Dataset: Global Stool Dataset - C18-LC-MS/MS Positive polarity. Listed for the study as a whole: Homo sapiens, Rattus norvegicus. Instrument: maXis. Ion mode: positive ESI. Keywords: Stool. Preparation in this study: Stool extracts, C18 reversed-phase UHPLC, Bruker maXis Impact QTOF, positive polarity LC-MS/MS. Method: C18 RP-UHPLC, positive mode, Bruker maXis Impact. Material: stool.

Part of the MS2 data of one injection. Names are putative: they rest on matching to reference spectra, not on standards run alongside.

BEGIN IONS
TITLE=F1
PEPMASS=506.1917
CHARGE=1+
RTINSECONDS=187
119.072 28
129.102 14 C6H13N2O+
136.076 26 C8H10NO+
148.040 17 C8H6NO2+
166.047 20
201.122 19 C9H17N2O3+
212.128 19 C11H18NO3+
230.140 14
254.115 30
255.116 16
269.127 85 C16H17N2O2+
280.093 14
298.105 25
315.133 100 C17H19N2O4+
316.135 17
433.176 20 C25H25N2O5+ loss of C2H3NO2
478.194 28 C26H28N3O6+ loss of CO
479.200 13
END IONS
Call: Ion C27H28N3O7+, likely [M+H]+ of C27H27N3O7; structure open. Likely class: Carboxylic acids and derivatives. Estimated probability 0.94.
Ranked candidates for C27H27N3O7 [M+H]+: NC1Cc2ccc(O)c(c2)Oc2ccc(cc2)CC(C(=O)O)NC(=O)C(Cc2ccc(O)cc2)NC1=O (in silico): 0.14 | NC1Cc2ccc(cc2)Oc2cc(ccc2O)CC(C(=O)O)N=C(O)C(Cc2ccc(O)cc2)N=C1O (in silico): 0.03 | other: 0.83

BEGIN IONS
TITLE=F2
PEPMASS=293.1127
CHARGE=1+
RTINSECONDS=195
146.060 3
148.038 4 C8H6NO2+
162.057 3
172.075 4
174.054 7 C10H8NO2+
212.069 7 C13H10NO2+ loss of CH7NO3
214.085 9 C13H12NO2+ loss of CH5NO3
230.080 6 C13H12NO3+ loss of CH5NO2
231.087 4
232.095 8 C13H14NO3+ loss of CH3NO2
257.091 4 C14H13N2O3+ loss of 2 H2O
258.076 100 C14H12NO4+ loss of H2O + NH3
259.079 22
275.102 55 C14H15N2O4+ loss of H2O
276.090 13
293.114 10 precursor
END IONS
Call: Composition C14H17N2O5+; not identified further. Estimated probability 1.00.

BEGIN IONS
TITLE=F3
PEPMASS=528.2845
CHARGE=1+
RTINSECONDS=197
104.053 3
116.071 10 C5H10NO2+
129.103 4
175.089 9 C7H15N2OS+
203.084 11
213.123 100 C10H17N2O3+
214.126 12
END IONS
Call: Composition C24H42N5O6S+; not identified further. Likely class: Polypeptides. Estimated probability 0.98.

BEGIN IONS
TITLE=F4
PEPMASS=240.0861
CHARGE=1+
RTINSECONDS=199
106.065 23 C7H8N+
107.036 9
134.060 19 C8H8NO+
135.031 71
136.035 7
153.042 21
162.055 100 C9H8NO2+ loss of C2H6O3
163.058 13
180.065 24 C9H10NO3+ loss of C2H4O2
END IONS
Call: Ion C11H14NO5+, likely [M+H]+ of C11H13NO5; structure open. Likely class: Carboxylic acids and derivatives. Estimated probability 1.00.

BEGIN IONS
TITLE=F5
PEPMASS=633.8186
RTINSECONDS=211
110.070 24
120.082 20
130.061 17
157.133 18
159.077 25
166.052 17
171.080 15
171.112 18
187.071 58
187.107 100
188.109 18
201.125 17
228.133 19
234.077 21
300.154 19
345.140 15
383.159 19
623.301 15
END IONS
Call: Unassigned.

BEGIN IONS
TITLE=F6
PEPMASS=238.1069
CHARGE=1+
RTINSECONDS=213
107.036 12
130.066 9 C9H8N+
131.073 12
134.058 8
135.032 100
136.035 10
146.024 10
146.096 12 C10H12N+ loss of C2H4O4
153.042 21
158.094 6
159.068 13
160.038 6 C9H6NO2+ loss of C3H10O2
172.039 11 C10H6NO2+ loss of C2H10O2
173.047 7
174.091 13 C11H12NO+ loss of CH2O2 + H2O
187.064 8
202.086 41 C12H12NO2+ loss of 2 H2O
220.095 10 C12H14NO3+ loss of H2O
END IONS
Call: Ion C12H16NO4+, likely [M+H]+ of C12H15NO4; structure open. Estimated probability 0.96.

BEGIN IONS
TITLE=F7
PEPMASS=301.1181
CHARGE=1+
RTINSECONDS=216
93.069 3
103.055 20 C8H7+
118.066 3
120.081 100 C8H10N+
121.084 15
134.027 3
136.039 3
143.117 14
180.100 10 C10H14NO2+
185.101 3
232.003 5
239.081 4
285.087 5 C15H13N2O4+ loss of CH4
END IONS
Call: Ion C16H17N2O4+, likely [M+H]+ of C16H16N2O4; structure open. Likely class: Carboxylic acids and derivatives. Estimated probability 0.91.
Ranked candidates for C16H16N2O4 [M+H]+: NC(Cc1ccccc1)C(=O)Nc1ccc(O)c(C(=O)O)c1 (in silico): 0.23 | other: 0.77

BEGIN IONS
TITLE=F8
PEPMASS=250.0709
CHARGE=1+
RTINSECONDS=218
107.048 43 C7H7O+
118.028 28 C7H4NO+
120.043 35 C7H6NO+
130.065 36 C9H8N+
133.028 23 C8H5O2+
134.059 52 C8H8NO+
146.023 59
146.059 26 C9H8NO+
148.037 40
161.046 24
162.054 100 C9H8NO2+ loss of C3H4O3
163.059 32
170.063 21
176.070 31 C10H10NO2+ loss of C2H2O3
190.049 49 C10H8NO3+ loss of C2H4O2
204.063 54
232.060 85 C12H10NO4+ loss of H2O
233.063 25
END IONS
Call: Ion C12H12NO5+, likely [M+H]+ of C12H11NO5; structure open. Estimated probability 0.89.

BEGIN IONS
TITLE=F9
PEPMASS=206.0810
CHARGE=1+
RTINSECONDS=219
115.055 21 C9H7+ loss of C2H5NO3
117.057 22
118.064 67 C8H8N+ loss of C3H4O3
119.068 10
130.065 100 C9H8N+ loss of C2H4O3
131.068 25
132.080 28 C9H10N+ loss of C2H2O3
133.078 10
142.066 21
143.071 43
144.080 24 C10H10N+ loss of CH2O3
146.021 11
146.060 30 C9H8NO+ loss of C2H4O2
164.039 17
166.025 9
170.059 40 C11H8NO+ loss of 2 H2O
188.070 12 C11H10NO2+ loss of H2O
189.073 10
END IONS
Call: [M+H]+ of C11H11NO3. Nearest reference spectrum Indolelactic acid, OC(Cc1c[nH]c2ccccc12)C(=O)O; the fit is partial, so an isomer is as likely. Belongs to Indoles and derivatives.

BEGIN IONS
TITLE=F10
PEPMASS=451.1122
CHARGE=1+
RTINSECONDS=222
102.051 4
110.070 4 C5H8N3+
120.082 9
130.085 6
148.036 5
156.075 4
180.100 5
183.109 3
220.060 3
276.116 4
357.082 4
415.091 100 C16H12FN8O5+ loss of 2 H2O
416.094 27
417.105 4
418.113 4
433.102 92 C16H14FN8O6+ loss of H2O
434.106 22
451.113 29 precursor
END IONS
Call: Formula C16H15FN8O7 ([M+H]+), rings plus double bonds: 13. No structure assigned.

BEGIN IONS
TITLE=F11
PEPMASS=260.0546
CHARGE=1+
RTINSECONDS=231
115.054 21 C9H7+
140.048 18 C10H6N+
141.058 35
142.064 100 C10H8N+
146.060 11 C9H8NO+
153.057 15
154.063 13
168.047 12
170.059 63 C11H8NO+ loss of C2H2O4
171.062 15
180.045 13
186.056 15 C11H8NO2+ loss of C2H2O3
196.039 21
197.046 28
198.055 68 C12H8NO2+ loss of CH2O3
214.049 25 C12H8NO3+ loss of CH2O2
224.032 12
242.046 14 C13H8NO4+ loss of H2O
END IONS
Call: Ion C13H10NO5+, likely [M+H]+ of C13H9NO5; structure open. Estimated probability 0.93.

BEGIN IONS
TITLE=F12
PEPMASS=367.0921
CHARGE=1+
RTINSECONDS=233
120.081 5
207.111 8
275.080 3
287.083 4 C18H11N2O2+ loss of CH4O4
303.076 6 C18H11N2O3+ loss of CH2O2 + H2O
331.071 100 C19H11N2O4+ loss of 2 H2O
332.073 19
333.077 3
349.082 50 C19H13N2O5+ loss of H2O
350.083 9
367.092 6 precursor
END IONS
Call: Ion C19H15N2O6+, likely [M+H]+ of C19H14N2O6; structure open. Estimated probability 0.96.
